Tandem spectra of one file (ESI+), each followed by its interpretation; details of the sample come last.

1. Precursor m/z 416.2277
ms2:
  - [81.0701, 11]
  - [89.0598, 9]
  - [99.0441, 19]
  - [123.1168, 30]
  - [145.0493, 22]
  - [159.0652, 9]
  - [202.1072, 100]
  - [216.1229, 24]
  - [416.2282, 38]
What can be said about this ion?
C20H34NO8+; most likely C20H33NO8 as [M+H]+. No structure assigned. Retention 2.7 min.
Peak formulas, by exact mass: m/z 81.0701 C6H9+ | m/z 89.0598 C4H9O2+ | m/z 99.0441 C5H7O2+ | m/z 123.1168 C9H15+ | m/z 145.0493 C6H9O4+ | m/z 159.0652 C7H11O4+ | m/z 202.1072 C9H16NO4+ | m/z 216.1229 C10H18NO4+ | m/z 416.2282 precursor

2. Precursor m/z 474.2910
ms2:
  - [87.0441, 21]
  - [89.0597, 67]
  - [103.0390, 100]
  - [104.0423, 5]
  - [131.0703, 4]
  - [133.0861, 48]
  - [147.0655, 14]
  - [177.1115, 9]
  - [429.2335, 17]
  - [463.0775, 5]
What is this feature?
C20H44NO11+; most likely C20H40O11 as [M+NH4]+. No structure assigned. Retention 2.7 min.
Peak formulas, by exact mass: m/z 87.0441 C4H7O2+ | m/z 89.0597 C4H9O2+ | m/z 103.0390 C4H7O3+ | m/z 131.0703 C6H11O3+ | m/z 133.0861 C6H13O3+ | m/z 147.0655 C6H11O4+ | m/z 177.1115 C8H17O4+ | m/z 429.2335 C18H37O11+ loss of C2H7N
Chance of each structure for C20H40O11 [M+NH4]+: CCOC(=O)COCCOCCOCCOCCOCCOCCOCCOCCO (in silico), p=19% | none of these, p=81%

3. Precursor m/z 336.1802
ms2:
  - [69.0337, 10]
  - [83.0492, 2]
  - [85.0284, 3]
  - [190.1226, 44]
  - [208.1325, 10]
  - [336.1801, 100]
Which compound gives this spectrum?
Composition C18H26NO5+; not identified further. Retention 2.7 min.
Peak formulas, by exact mass: m/z 69.0337 C4H5O+ | m/z 83.0492 C5H7O+ | m/z 85.0284 C4H5O2+ | m/z 190.1226 C12H16NO+ | m/z 208.1325 C12H18NO2+ | m/z 336.1801 precursor

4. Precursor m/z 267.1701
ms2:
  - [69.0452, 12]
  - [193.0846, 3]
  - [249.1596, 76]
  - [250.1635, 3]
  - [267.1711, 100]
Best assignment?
Ion formula probably C14H23N2O3+. Retention 2.8 min.
Peak formulas, by exact mass: m/z 69.0452 C3H5N2+ | m/z 249.1596 C14H21N2O2+ loss of H2O | m/z 267.1711 precursor

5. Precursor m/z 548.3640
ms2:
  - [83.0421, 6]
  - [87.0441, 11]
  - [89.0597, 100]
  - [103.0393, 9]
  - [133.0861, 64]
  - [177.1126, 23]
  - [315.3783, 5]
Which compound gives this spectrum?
C24H54NO12+; most likely C24H50O12 as [M+NH4]+. No structure assigned. Class: Organooxygen compounds. Retention 2.9 min.
Peak formulas, by exact mass: m/z 87.0441 C4H7O2+ | m/z 89.0597 C4H9O2+ | m/z 103.0393 C4H7O3+ | m/z 133.0861 C6H13O3+ | m/z 177.1126 C8H17O4+
Chance of each structure for C24H50O12 [M+NH4]+: CCOCCOCCOCCOCCOCCOCCOCCOCCOCCOCCOCCO (in silico), p=13% | none of these, p=87%

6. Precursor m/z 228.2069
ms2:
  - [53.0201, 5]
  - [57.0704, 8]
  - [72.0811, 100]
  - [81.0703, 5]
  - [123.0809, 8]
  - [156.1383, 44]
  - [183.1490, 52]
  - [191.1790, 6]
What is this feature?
Composition C12H26N3O+; not identified further. Retention 3.4 min.
Peak formulas, by exact mass: m/z 57.0704 C4H9+ | m/z 72.0811 C4H10N+ | m/z 81.0703 C6H9+ | m/z 123.0809 C8H11O+ | m/z 156.1383 C9H18NO+ loss of C3H8N2 | m/z 183.1490 C10H19N2O+ loss of C2H7N

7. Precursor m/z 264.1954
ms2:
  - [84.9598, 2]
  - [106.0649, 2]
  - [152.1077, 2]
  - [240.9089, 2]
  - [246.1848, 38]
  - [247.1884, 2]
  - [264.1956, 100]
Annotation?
Composition C16H26NO2+; not identified further. Retention 3.5 min.
Peak formulas, by exact mass: m/z 106.0649 C7H8N+ | m/z 152.1077 C9H14NO+ | m/z 246.1848 C16H24NO+ loss of H2O | m/z 264.1956 precursor
Chance of each structure for C16H25NO2 [M+H]+: Fawcettimine, CC1CC2CC(=O)C3CCCN4CCCC23C4(O)C1, p=30% | 11-pyridin-4-ylundecanoic acid, O=C(O)CCCCCCCCCCc1ccncc1, p=8% | none of these, p=62%

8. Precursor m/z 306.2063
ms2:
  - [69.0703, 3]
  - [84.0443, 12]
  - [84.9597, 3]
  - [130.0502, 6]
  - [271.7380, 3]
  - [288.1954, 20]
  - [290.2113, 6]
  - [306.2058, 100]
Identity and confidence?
Composition C18H28NO3+; not identified further. Retention 3.6 min.
Peak formulas, by exact mass: m/z 69.0703 C5H9+ | m/z 84.0443 C4H6NO+ | m/z 130.0502 C5H8NO3+ | m/z 288.1954 C18H26NO2+ loss of H2O | m/z 306.2058 precursor
Chance of each structure for C18H27NO3 [M+H]+: COc1cc2c(cc1O)CCN1CC(CC(C)C)C(O)CC21, p=20% | CC(C)CC1CN2CCc3cc(O)c(CO)cc3C2CC1O, p=5% | CC(C)CC1CN2CCc3cc(CO)c(O)cc3C2CC1O, p=5% | none of these, p=70%

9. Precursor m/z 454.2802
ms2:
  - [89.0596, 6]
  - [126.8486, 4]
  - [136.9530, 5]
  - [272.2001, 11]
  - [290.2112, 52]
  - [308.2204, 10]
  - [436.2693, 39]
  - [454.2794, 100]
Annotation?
Composition C24H40NO7+; not identified further. Retention 3.6 min.
Peak formulas, by exact mass: m/z 272.2001 C18H26NO+ | m/z 290.2112 C18H28NO2+ | m/z 436.2693 C24H38NO6+ loss of H2O | m/z 454.2794 precursor

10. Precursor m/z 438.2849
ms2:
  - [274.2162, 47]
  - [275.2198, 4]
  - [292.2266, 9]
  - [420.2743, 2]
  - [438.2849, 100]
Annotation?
Ion formula probably C24H40NO6+. Retention 3.9 min.
Peak formulas, by exact mass: m/z 274.2162 C18H28NO+ | m/z 292.2266 C18H30NO2+ | m/z 420.2743 C24H38NO5+ loss of H2O | m/z 438.2849 precursor

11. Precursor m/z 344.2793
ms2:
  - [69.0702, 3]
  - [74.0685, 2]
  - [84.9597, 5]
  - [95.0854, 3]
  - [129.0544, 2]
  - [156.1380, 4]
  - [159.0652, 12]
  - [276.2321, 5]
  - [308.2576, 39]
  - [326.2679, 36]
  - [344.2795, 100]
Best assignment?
Composition C19H38NO4+; not identified further. Retention 4.0 min.
Peak formulas, by exact mass: m/z 69.0702 C5H9+ | m/z 95.0854 C7H11+ | m/z 129.0544 C6H9O3+ | m/z 156.1380 C9H18NO+ | m/z 159.0652 C7H11O4+ | m/z 276.2321 C18H30NO+ loss of CH8O3 | m/z 308.2576 C19H34NO2+ loss of 2 H2O | m/z 326.2679 C19H36NO3+ loss of H2O | m/z 344.2795 precursor

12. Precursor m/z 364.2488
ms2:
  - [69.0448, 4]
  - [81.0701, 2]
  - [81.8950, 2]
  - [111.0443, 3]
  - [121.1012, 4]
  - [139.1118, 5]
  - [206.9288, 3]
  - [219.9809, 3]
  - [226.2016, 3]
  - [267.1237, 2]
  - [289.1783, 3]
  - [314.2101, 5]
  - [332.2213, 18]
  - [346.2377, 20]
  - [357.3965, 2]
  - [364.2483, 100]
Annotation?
C21H34NO4+; most likely C21H33NO4 as [M+H]+. No structure assigned. Class: Prenol lipids. Retention 4.1 min.
Peak formulas, by exact mass: m/z 81.0701 C6H9+ | m/z 111.0443 C6H7O2+ | m/z 121.1012 C9H13+ | m/z 139.1118 C9H15O+ | m/z 314.2101 C20H28NO2+ loss of CH6O2 | m/z 332.2213 C20H30NO3+ loss of CH4O | m/z 346.2377 C21H32NO3+ loss of H2O | m/z 364.2483 precursor
Chance of each structure for C21H33NO4 [M+H]+: CCN1CC2CCC(OC)C34C2CC(C13)C1(O)CC(O)C2CC4C1C2O (in silico), p=6% | COC1CC2(O)C3CC4C5(C)CCC(O)C4(C4CC1C(O)C42)C3N(C)C5 (in silico), p=5% | none of these, p=89%

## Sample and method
MS platform: Q Exactive
Run type: blank
Method: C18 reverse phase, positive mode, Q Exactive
Data set: ONR Primary - plasma
Repository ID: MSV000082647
